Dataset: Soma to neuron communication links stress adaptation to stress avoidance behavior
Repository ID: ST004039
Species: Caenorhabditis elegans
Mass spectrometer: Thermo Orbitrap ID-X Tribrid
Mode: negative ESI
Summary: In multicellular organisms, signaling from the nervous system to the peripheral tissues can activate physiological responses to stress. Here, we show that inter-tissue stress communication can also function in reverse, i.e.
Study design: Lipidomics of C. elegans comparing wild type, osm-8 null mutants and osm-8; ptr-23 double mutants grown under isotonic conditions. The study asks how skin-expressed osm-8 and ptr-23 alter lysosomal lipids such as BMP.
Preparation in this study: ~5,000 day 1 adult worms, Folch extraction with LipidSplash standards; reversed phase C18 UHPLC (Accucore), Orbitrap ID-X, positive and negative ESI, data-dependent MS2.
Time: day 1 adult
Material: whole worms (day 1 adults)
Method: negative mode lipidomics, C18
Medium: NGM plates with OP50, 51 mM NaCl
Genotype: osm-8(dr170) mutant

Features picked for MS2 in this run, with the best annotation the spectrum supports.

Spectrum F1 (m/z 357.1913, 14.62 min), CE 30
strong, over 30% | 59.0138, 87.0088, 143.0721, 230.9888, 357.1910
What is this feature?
Ion formula C18H29O7-; adduct and structure open. Estimated probability 0.96.
Annotated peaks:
  m/z 59.0138 C2H3O2-
  m/z 87.0088 C3H3O3-
  m/z 143.0721 C7H11O3-
  m/z 357.1910 C18H29O7- (precursor)

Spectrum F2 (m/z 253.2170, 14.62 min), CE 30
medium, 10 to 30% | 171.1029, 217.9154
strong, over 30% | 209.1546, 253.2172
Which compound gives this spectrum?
Ion formula C16H29O2-; adduct and structure open. Possibly formed in the source. Estimated probability 1.00.
Annotated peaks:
  m/z 209.1546 C13H21O2-
  m/z 253.2172 C16H29O2- (precursor)

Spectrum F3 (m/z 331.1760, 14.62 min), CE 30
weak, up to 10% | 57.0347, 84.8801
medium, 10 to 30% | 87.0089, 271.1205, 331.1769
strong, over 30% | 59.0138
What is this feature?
Ion formula C16H27O7-; adduct and structure open. Estimated probability 0.98.
Annotated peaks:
  m/z 57.0347 C3H5O-
  m/z 59.0138 C2H3O2-
  m/z 87.0089 C3H3O3-
  m/z 331.1769 C16H27O7- (precursor)

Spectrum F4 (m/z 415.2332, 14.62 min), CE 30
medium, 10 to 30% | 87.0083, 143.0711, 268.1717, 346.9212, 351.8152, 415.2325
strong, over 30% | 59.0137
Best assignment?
Ion formula C21H35O8-; adduct and structure open. Estimated probability 0.98.
Annotated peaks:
  m/z 59.0137 C2H3O2-
  m/z 87.0083 C3H3O3-
  m/z 143.0711 C7H11O3-
  m/z 415.2325 C21H35O8- (precursor)

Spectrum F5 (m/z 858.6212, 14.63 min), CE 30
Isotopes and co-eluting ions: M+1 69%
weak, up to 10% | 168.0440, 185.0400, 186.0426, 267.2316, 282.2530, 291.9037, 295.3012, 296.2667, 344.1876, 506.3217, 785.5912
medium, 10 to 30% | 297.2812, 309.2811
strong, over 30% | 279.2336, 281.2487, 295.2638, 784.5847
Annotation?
[M+CH3COO]- of PC 18:1_19:1, C45H86NO8P (rule-based lipid annotation).
Annotated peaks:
  m/z 168.0440 C4H11NO4P-
  m/z 279.2336 C18H31O2-
  m/z 281.2487 C18H33O2-
  m/z 295.2638 C19H35O2-
  m/z 295.3012 C20H39O-
  m/z 344.1876 C20H26NO4-
  m/z 784.5847 C44H83NO8P-

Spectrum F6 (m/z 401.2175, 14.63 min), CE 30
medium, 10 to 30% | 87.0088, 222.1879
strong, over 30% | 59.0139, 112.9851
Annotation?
Ion formula C20H33O8-; adduct and structure open. Estimated probability 0.97.
Annotated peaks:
  m/z 59.0139 C2H3O2-
  m/z 87.0088 C3H3O3-

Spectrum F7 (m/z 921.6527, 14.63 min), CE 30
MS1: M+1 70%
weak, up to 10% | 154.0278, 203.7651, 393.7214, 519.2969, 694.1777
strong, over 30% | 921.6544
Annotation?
Not annotated.

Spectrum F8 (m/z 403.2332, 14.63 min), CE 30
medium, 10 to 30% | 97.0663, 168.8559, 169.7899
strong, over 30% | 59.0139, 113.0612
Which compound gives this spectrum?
Ion formula C20H35O8-; adduct and structure open. Estimated probability 0.93.
Annotated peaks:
  m/z 59.0139 C2H3O2-
  m/z 97.0663 C6H9O-
  m/z 113.0612 C6H9O2-

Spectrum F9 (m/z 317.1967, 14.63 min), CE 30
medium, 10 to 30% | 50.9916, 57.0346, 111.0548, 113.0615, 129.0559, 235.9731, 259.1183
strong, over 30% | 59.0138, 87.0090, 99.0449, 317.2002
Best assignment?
Ion formula C16H29O6-; adduct and structure open. Estimated probability 0.98.
Annotated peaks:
  m/z 57.0346 C3H5O-
  m/z 59.0138 C2H3O2-
  m/z 87.0090 C3H3O3-
  m/z 99.0449 C5H7O2-
  m/z 113.0615 C6H9O2-
  m/z 129.0559 C6H9O3-
  m/z 259.1183 C12H19O6-
  m/z 317.2002 C16H29O6- (precursor)

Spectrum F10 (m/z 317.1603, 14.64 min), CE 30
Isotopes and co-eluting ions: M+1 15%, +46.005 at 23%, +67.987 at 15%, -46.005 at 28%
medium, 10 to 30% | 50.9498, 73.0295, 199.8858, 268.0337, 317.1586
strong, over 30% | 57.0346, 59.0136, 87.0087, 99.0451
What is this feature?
Ion formula C15H25O7-; adduct and structure open. Estimated probability 0.92.
Annotated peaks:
  m/z 57.0346 C3H5O-
  m/z 59.0136 C2H3O2-
  m/z 73.0295 C3H5O2-
  m/z 87.0087 C3H3O3-
  m/z 99.0451 C5H7O2-
  m/z 317.1586 C15H25O7- (precursor)

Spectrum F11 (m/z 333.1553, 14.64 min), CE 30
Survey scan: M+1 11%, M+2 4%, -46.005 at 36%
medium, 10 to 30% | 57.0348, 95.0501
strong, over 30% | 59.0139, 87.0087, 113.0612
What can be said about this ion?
Ion formula C15H25O8-; adduct and structure open. Estimated probability 0.98.
Annotated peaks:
  m/z 57.0348 C3H5O-
  m/z 59.0139 C2H3O2-
  m/z 87.0087 C3H3O3-
  m/z 95.0501 C6H7O-
  m/z 113.0612 C6H9O2-

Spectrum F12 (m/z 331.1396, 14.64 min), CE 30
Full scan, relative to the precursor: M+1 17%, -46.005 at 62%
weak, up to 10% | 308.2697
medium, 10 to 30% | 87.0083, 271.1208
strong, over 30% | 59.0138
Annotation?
Ion formula C15H23O8-; adduct and structure open. Estimated probability 0.99.
Annotated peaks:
  m/z 59.0138 C2H3O2-
  m/z 87.0083 C3H3O3-

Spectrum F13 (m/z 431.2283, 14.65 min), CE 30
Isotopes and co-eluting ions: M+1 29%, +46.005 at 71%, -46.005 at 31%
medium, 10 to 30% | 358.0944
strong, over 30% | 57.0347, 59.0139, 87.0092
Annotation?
Ion formula C21H35O9-; adduct and structure open. Estimated probability 0.92.
Annotated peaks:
  m/z 57.0347 C3H5O-
  m/z 59.0139 C2H3O2-
  m/z 87.0092 C3H3O3-

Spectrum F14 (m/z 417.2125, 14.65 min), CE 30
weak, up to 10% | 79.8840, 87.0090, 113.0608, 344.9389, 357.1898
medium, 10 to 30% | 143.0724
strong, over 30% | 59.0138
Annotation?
Ion formula C20H33O9-; adduct and structure open. Estimated probability 0.97.
Annotated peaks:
  m/z 59.0138 C2H3O2-
  m/z 87.0090 C3H3O3-
  m/z 113.0608 C6H9O2-

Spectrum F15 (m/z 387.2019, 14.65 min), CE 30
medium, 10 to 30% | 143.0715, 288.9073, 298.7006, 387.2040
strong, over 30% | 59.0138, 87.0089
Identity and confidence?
Ion formula C19H31O8-; adduct and structure open. Estimated probability 0.93.
Annotated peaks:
  m/z 59.0138 C2H3O2-
  m/z 87.0089 C3H3O3-
  m/z 143.0715 C7H11O3-
  m/z 387.2040 C19H31O8- (precursor)

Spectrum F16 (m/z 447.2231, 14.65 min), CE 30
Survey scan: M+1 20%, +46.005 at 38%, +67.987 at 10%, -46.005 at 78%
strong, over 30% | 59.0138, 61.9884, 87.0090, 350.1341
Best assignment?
Ion formula C21H35O10-; adduct and structure open. Estimated probability 0.98.
Annotated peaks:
  m/z 59.0138 C2H3O2-
  m/z 87.0090 C3H3O3-

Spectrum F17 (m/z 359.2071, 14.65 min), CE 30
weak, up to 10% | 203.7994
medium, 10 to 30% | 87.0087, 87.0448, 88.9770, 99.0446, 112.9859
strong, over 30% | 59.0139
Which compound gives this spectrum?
Ion formula C18H31O7-; adduct and structure open. Estimated probability 0.98.
Annotated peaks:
  m/z 59.0139 C2H3O2-
  m/z 87.0087 C3H3O3-
  m/z 87.0448 C4H7O2-
  m/z 99.0446 C5H7O2-

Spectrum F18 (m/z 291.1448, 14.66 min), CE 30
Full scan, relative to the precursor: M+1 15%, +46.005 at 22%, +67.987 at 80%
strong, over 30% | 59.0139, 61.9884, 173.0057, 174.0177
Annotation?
Ion formula C13H23O7-; adduct and structure open. Another ion of the same compound would help confirm this. Estimated probability 0.96.
Annotated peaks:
  m/z 59.0139 C2H3O2-
  m/z 174.0177 C6H6O6-•

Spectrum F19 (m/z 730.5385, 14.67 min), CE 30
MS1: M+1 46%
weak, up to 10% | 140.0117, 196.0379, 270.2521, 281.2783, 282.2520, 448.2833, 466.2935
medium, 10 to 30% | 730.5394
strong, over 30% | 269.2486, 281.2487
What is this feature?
Level 3: PE 17:0_18:1 | C40H78NO8P | [M-H]-.
Annotated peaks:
  m/z 140.0117 C2H7NO4P-
  m/z 269.2486 C17H33O2-
  m/z 281.2487 C18H33O2-
  m/z 466.2935 C22H45NO7P-
  m/z 730.5394 C40H77NO8P- (precursor)

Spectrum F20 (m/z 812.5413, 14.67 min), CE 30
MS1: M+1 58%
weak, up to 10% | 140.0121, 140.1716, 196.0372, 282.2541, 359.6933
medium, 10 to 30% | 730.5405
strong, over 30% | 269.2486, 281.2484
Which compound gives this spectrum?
No annotation.

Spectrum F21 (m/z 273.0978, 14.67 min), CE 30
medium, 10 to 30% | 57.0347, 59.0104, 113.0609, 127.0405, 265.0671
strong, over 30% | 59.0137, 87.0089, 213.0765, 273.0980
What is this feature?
Ion formula C12H17O7-; adduct and structure open. Estimated probability 0.96.
Annotated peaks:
  m/z 57.0347 C3H5O-
  m/z 59.0137 C2H3O2-
  m/z 87.0089 C3H3O3-
  m/z 113.0609 C6H9O2-
  m/z 127.0405 C6H7O3-
  m/z 213.0765 C10H13O5-
  m/z 273.0980 C12H17O7- (precursor)

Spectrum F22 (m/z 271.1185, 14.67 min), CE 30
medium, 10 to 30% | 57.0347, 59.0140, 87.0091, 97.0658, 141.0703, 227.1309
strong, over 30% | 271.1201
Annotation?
Ion formula C13H19O6-; adduct and structure open. Estimated probability 0.99.
Annotated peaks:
  m/z 57.0347 C3H5O-
  m/z 59.0140 C2H3O2-
  m/z 87.0091 C3H3O3-
  m/z 97.0658 C6H9O-
  m/z 141.0703 C11H9-
  m/z 271.1201 C13H19O6- (precursor)

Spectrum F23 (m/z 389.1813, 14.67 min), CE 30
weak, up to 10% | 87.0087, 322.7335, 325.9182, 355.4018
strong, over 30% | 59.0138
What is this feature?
Ion formula C18H29O9-; adduct and structure open. Estimated probability 0.96.
Annotated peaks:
  m/z 59.0138 C2H3O2-
  m/z 87.0087 C3H3O3-

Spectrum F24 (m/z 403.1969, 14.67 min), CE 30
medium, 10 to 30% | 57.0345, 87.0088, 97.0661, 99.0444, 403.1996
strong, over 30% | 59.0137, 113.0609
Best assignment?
Ion formula C19H31O9-; adduct and structure open. Estimated probability 0.99.
Annotated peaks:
  m/z 57.0345 C3H5O-
  m/z 59.0137 C2H3O2-
  m/z 87.0088 C3H3O3-
  m/z 97.0661 C6H9O-
  m/z 99.0444 C5H7O2-
  m/z 113.0609 C6H9O2-
  m/z 403.1996 C19H31O9- (precursor)

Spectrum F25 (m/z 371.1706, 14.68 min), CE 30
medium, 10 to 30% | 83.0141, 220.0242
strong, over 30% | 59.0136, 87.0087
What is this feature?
Ion formula C18H27O8-; adduct and structure open. Estimated probability 0.95.
Annotated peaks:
  m/z 59.0136 C2H3O2-
  m/z 83.0141 C4H3O2-
  m/z 87.0087 C3H3O3-
